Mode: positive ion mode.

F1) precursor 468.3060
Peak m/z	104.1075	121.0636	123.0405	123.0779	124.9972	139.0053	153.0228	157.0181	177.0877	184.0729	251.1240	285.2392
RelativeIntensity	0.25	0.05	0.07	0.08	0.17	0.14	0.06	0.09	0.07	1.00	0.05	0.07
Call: Fragments are those of a lysophosphatidylcholine. Mass fits LPC 14:0, C22H46NO7P, as [M+H]+. Eluted at 5.9 min.
Annotated peaks: m/z 104.1075 C5H14NO+; m/z 121.0636 C8H9O+; m/z 184.0729 C5H15NO4P+

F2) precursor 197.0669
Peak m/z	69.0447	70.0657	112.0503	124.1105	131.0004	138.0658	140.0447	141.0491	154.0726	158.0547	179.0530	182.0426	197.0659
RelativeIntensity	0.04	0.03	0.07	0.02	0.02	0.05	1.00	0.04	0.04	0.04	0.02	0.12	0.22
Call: 1,7-dimethyluric acid, C7H8N4O3, [M+H]+, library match (level 2). SMILES Cn1c(=O)[nH]c2[nH]c(=O)n(C)c2c1=O. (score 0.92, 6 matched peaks). Eluted at 0.9 min.
Annotated peaks: m/z 69.0447 C3H5N2+; m/z 112.0503 C4H6N3O+ loss of C3H3NO2; m/z 140.0447 C5H6N3O2+ loss of C2H3NO; m/z 158.0547 C5H8N3O3+ loss of C2HN; m/z 182.0426 C6H6N4O3+•; m/z 197.0659 precursor

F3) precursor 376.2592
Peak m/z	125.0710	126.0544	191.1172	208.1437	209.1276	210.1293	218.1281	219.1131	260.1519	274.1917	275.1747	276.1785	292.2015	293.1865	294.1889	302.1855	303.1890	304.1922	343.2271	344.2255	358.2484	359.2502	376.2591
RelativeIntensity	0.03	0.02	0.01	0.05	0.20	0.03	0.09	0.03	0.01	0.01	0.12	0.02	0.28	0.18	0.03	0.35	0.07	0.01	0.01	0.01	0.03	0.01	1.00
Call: Composition C21H34N3O3+; not identified further. Eluted at 5.6 min.
Annotated peaks: m/z 125.0710 C6H9N2O+; m/z 126.0544 C6H8NO2+; m/z 208.1437 C11H18N3O+; m/z 209.1276 C11H17N2O2+; m/z 218.1281 C12H16N3O+; m/z 219.1131 C12H15N2O2+; m/z 275.1747 C16H23N2O2+; m/z 292.2015 C16H26N3O2+ loss of C5H8O; m/z 293.1865 C16H25N2O3+ loss of C5H9N; m/z 302.1855 C17H24N3O2+ loss of C4H10O; m/z 358.2484 C21H32N3O2+ loss of H2O; m/z 376.2591 precursor

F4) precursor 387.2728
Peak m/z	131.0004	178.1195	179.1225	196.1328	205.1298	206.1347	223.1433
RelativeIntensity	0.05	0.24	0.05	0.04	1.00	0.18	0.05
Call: Composition C20H36N4NaO2+; not identified further. Eluted at 3.7 min.
Annotated peaks: m/z 178.1195 C9H17NNaO+; m/z 196.1328 C11H18NO2+; m/z 205.1298 C10H18N2NaO+; m/z 223.1433 C12H19N2O2+

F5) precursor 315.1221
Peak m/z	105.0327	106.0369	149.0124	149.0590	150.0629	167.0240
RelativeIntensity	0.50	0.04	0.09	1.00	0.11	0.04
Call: [M+H]+ of C18H18O5: Diethylene glycol dibenzoate, O=C(OCCOCCOC(=O)c1ccccc1)c1ccccc1, or an isomer much like it. Eluted at 1.7 min.
Annotated peaks: m/z 105.0327 C7H5O+; m/z 149.0590 C9H9O2+
Candidates for C18H18O5 [M+H]+, with the chance of each: Diethylene glycol dibenzoate, O=C(OCCOCCOC(=O)c1ccccc1)c1ccccc1 (0.41); something else (0.59)

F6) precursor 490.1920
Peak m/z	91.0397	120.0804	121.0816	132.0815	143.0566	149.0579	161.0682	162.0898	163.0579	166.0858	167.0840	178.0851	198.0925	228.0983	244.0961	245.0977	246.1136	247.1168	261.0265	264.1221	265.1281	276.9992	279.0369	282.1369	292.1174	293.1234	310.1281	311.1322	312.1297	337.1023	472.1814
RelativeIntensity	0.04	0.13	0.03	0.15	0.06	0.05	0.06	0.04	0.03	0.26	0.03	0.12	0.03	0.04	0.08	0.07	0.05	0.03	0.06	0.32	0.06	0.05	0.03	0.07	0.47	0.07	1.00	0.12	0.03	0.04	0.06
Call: Ion C21H32NO12+, likely [M+H]+ of C21H31NO12; structure open. Likely class: Carboxylic acids and derivatives. Eluted at 0.5 min.
Annotated peaks: m/z 120.0804 C8H10N+; m/z 166.0858 C9H12NO2+; m/z 178.0851 C10H12NO2+; m/z 244.0961 C14H14NO3+; m/z 264.1221 C14H18NO4+; m/z 292.1174 C15H18NO5+; m/z 310.1281 C15H20NO6+; m/z 472.1814 C21H30NO11+ loss of H2O
Candidates for C21H31NO12 [M+H]+, with the chance of each: O=C(O)C(Cc1ccccc1)NCC1(O)OCC(O)C(OC2OC(CO)C(O)C(O)C2O)C1O (0.24); O=C(O)C(Cc1ccccc1)NCC1(O)OC(CO)C(OC2OC(CO)C(O)C(O)C2O)C1O (in silico) (0.06); something else (0.70)

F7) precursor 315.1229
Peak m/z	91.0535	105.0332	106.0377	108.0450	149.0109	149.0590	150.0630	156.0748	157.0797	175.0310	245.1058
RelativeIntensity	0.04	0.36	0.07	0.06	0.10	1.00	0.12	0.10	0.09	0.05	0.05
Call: [M+H]+ of C18H18O5: Diethylene glycol dibenzoate, O=C(OCCOCCOC(=O)c1ccccc1)c1ccccc1, or an isomer much like it. Eluted at 3.8 min.
Annotated peaks: m/z 91.0535 C7H7+; m/z 105.0332 C7H5O+; m/z 149.0590 C9H9O2+
Candidates for C18H18O5 [M+H]+, with the chance of each: Diethylene glycol dibenzoate, O=C(OCCOCCOC(=O)c1ccccc1)c1ccccc1 (0.40); something else (0.60)

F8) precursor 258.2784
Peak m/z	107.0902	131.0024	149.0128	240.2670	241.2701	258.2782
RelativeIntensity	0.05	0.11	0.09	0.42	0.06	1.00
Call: Composition C16H36NO+; not identified further. Eluted at 6.1 min.
Annotated peaks: m/z 240.2670 C16H34N+ loss of H2O; m/z 258.2782 precursor
Candidates for C16H35NO [M+H]+, with the chance of each: 16-aminohexadecan-1-ol, NCCCCCCCCCCCCCCCCO (0.06); 14-(dimethylamino)tetradecan-2-ol, CC(O)CCCCCCCCCCCCN(C)C (0.05); something else (0.89)

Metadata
Organism or sample type: Homo sapiens
Acquired on: maXis
Preparation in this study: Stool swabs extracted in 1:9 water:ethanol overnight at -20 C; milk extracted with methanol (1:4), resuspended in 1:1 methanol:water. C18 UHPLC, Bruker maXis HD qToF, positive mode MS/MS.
Method: C18 RP-UHPLC, positive mode, Bruker maXis
Material: milk feed
Clinical group: preterm infant
Study: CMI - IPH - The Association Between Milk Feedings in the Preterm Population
